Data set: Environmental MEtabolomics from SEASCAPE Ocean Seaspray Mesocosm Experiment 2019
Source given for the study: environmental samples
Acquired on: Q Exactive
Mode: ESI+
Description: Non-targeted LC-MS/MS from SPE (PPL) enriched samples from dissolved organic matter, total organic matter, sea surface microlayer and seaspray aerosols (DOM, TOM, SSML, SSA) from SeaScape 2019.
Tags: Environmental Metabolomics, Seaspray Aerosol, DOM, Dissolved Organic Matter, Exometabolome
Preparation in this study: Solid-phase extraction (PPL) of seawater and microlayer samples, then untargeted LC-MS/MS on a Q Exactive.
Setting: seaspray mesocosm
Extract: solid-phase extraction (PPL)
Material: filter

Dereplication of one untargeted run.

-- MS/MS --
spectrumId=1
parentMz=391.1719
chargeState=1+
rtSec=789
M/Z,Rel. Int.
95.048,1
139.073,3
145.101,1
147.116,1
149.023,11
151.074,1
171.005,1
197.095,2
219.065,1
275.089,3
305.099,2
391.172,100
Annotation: Ion C19H28NaO7+, likely [M+Na]+ of C19H28O7; structure open. Class: Benzene and substituted derivatives. Estimated probability 0.94.
Peaks: 391.172 precursor; 305.099 C14H18NaO6+ (loss of C5H10O); 275.089 C13H16NaO5+; 219.065 C12H11O4+; 197.095 C14H13O+; 149.023 C8H5O3+; 145.101 C11H13+; 139.073 C6H12NaO2+

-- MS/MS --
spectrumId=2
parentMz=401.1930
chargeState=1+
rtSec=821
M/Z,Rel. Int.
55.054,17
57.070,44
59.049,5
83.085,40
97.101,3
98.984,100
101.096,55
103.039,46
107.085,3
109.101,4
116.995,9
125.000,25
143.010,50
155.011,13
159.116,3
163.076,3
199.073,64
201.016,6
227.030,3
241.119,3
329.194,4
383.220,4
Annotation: Ion C16H34O9P+, likely [M+H]+ of C16H33O9P; structure open. Class: Organic phosphoric acids and derivatives. Estimated probability 0.96.
Peaks: 201.016 C4H10O7P+; 199.073 C6H16O5P+; 155.011 C3H8O5P+; 143.010 C2H8O5P+; 125.000 C2H6O4P+; 103.039 C4H7O3+; 101.096 C6H13O+; 98.984 H4O4P+; 83.085 C6H11+; 59.049 C3H7O+; 57.070 C4H9+; 55.054 C4H7+
Structure candidates for C16H33O9P [M+H]+, most likely first: CCCCOCCOP(=O)(OCCOCCCC)OCCOCC(=O)O (in silico), p=19%; not listed, p=81%

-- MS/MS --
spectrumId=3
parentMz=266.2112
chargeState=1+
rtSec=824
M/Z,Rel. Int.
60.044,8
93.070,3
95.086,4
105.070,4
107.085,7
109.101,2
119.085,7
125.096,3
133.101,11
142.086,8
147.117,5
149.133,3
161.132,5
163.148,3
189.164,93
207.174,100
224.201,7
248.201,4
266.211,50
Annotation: Ion formula C16H28NO2+; adduct and structure open. Estimated probability 1.00.
Peaks: 266.211 precursor; 248.201 C16H26NO+ (loss of H2O); 224.201 C14H26NO+ (loss of C2H2O); 207.174 C14H23O+ (loss of C2H5NO); 189.164 C14H21+ (loss of C2H7NO2); 161.132 C12H17+; 147.117 C11H15+; 142.086 C7H12NO2+; 133.101 C10H13+; 119.085 C9H11+; 107.085 C8H11+; 60.044 C2H6NO+

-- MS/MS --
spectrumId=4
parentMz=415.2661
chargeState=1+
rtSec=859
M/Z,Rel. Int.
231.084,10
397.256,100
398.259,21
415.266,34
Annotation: Ion C20H40NaO7+, likely [M+Na]+ of C20H40O7; structure open. Estimated probability 0.99.
Peaks: 415.266 precursor; 397.256 C20H38NaO6+ (loss of H2O); 231.084 C8H16NaO6+

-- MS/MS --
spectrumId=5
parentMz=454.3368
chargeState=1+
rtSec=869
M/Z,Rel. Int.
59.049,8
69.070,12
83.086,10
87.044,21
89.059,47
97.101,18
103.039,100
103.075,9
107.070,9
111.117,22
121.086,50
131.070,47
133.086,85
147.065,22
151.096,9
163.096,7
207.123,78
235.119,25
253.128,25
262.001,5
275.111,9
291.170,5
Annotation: Ion C22H48NO8+, likely [M+NH4]+ of C22H44O8; structure open. Estimated probability 0.98.
Peaks: 253.128 C10H21O7+; 207.123 C9H19O5+; 163.096 C7H15O4+; 151.096 C6H15O4+; 147.065 C6H11O4+; 133.086 C6H13O3+; 131.070 C6H11O3+; 121.086 C5H13O3+; 111.117 C8H15+; 107.070 C4H11O3+; 103.075 C5H11O2+; 103.039 C4H7O3+; 97.101 C7H13+; 89.059 C4H9O2+; 87.044 C4H7O2+; 83.086 C6H11+; 69.070 C5H9+; 59.049 C3H7O+
Structure candidates for C22H44O8 [M+NH4]+, most likely first: O=C(COCCOCCOCCOCCO)OCCCCCCCCCCCCO (in silico), p=14%; not listed, p=86%

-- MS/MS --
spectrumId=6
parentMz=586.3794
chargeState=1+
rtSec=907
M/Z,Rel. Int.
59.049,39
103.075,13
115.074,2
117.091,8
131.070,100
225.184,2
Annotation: Ion C27H56NO12+, likely [M+NH4]+ of C27H52O12; structure open. Estimated probability 0.95.
Peaks: 131.070 C6H11O3+; 117.091 C6H13O2+; 103.075 C5H11O2+; 59.049 C3H7O+

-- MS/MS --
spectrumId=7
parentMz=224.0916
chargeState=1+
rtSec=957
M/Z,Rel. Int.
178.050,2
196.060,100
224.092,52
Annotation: Ion formula C11H14NO4+; adduct and structure open. Estimated probability 1.00.
Peaks: 224.092 precursor; 196.060 C9H10NO4+ (loss of C2H4)

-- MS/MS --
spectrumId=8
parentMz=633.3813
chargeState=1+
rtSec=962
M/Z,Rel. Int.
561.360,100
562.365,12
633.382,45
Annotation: Ion C30H58NaO12+, likely [M+Na]+ of C30H58O12; structure open. This ion alone may not settle the call. Estimated probability 0.91.
Peaks: 633.382 precursor; 561.360 C27H54NaO10+ (loss of C3H4O2)

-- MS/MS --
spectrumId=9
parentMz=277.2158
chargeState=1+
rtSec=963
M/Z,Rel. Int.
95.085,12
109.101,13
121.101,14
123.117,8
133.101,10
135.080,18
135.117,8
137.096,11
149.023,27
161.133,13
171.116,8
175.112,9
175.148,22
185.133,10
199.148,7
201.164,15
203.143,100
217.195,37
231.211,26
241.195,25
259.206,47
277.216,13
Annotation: Ion formula C18H29O2+; adduct and structure open. Estimated probability 1.00.
Peaks: 277.216 precursor; 259.206 C18H27O+ (loss of H2O); 241.195 C18H25+ (loss of 2 H2O); 231.211 C17H27+ (loss of CH2O2); 217.195 C16H25+ (loss of C2H4O2); 203.143 C14H19O+ (loss of C4H10O); 201.164 C15H21+ (loss of C3H8O2); 199.148 C15H19+ (loss of C3H10O2); 175.148 C13H19+; 175.112 C12H15O+; 161.133 C12H17+; 137.096 C9H13O+; 135.117 C10H15+; 135.080 C9H11O+; 133.101 C10H13+; 123.117 C9H15+; 121.101 C9H13+; 109.101 C8H13+; 95.085 C7H11+

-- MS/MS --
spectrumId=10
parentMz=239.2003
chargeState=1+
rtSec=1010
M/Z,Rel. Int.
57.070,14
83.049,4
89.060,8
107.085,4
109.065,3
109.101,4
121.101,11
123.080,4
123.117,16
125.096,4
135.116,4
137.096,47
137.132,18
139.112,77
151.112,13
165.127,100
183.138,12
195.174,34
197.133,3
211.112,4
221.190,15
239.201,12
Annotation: Ion formula C15H27O2+; adduct and structure open. Estimated probability 1.00.
Peaks: 239.201 precursor; 221.190 C15H25O+ (loss of H2O); 195.174 C13H23O+ (loss of C2H4O); 183.138 C11H19O2+ (loss of C4H8); 165.127 C11H17O+ (loss of C4H10O); 151.112 C10H15O+ (loss of C5H12O); 139.112 C9H15O+; 137.132 C10H17+; 137.096 C9H13O+; 135.116 C10H15+; 125.096 C8H13O+; 123.117 C9H15+; 123.080 C8H11O+; 121.101 C9H13+; 83.049 C5H7O+; 57.070 C4H9+

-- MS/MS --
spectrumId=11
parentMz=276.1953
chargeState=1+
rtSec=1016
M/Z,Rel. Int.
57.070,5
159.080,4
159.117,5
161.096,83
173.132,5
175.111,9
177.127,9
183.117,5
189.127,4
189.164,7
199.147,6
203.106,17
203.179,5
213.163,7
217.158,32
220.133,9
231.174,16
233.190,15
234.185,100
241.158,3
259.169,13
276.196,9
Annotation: Ion formula C17H26NO2+; adduct and structure open. Estimated probability 0.98.
Peaks: 276.196 precursor; 259.169 C17H23O2+ (loss of NH3); 234.185 C15H24NO+ (loss of C2H2O); 233.190 C16H25O+ (loss of HNCO); 231.174 C16H23O+ (loss of CH3NO); 220.133 C13H18NO2+ (loss of C4H8); 217.158 C15H21O+ (loss of C2H5NO); 213.163 C16H21+ (loss of CH5NO2); 203.179 C15H23+ (loss of C2H3NO2); 203.106 C13H15O2+ (loss of C4H11N); 199.147 C15H19+ (loss of C2H7NO2); 189.164 C14H21+ (loss of C3H5NO2); 183.117 C14H15+ (loss of C3H11NO2); 177.127 C12H17O+ (loss of C5H9NO); 175.111 C12H15O+; 173.132 C13H17+; 161.096 C11H13O+; 159.117 C12H15+; 57.070 C4H9+

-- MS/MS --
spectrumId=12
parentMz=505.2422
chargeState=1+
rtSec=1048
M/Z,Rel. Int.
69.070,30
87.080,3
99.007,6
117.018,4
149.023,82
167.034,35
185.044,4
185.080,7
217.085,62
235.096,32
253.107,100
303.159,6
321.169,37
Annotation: Best ion formula, uncertain: C27H37O9+. Estimated probability 0.64.
Peaks: 321.169 C18H25O5+; 303.159 C18H23O4+; 253.107 C13H17O5+; 235.096 C13H15O4+; 217.085 C13H13O3+; 185.080 C9H13O4+; 167.034 C8H7O4+; 149.023 C8H5O3+; 99.007 C4H3O3+; 69.070 C5H9+
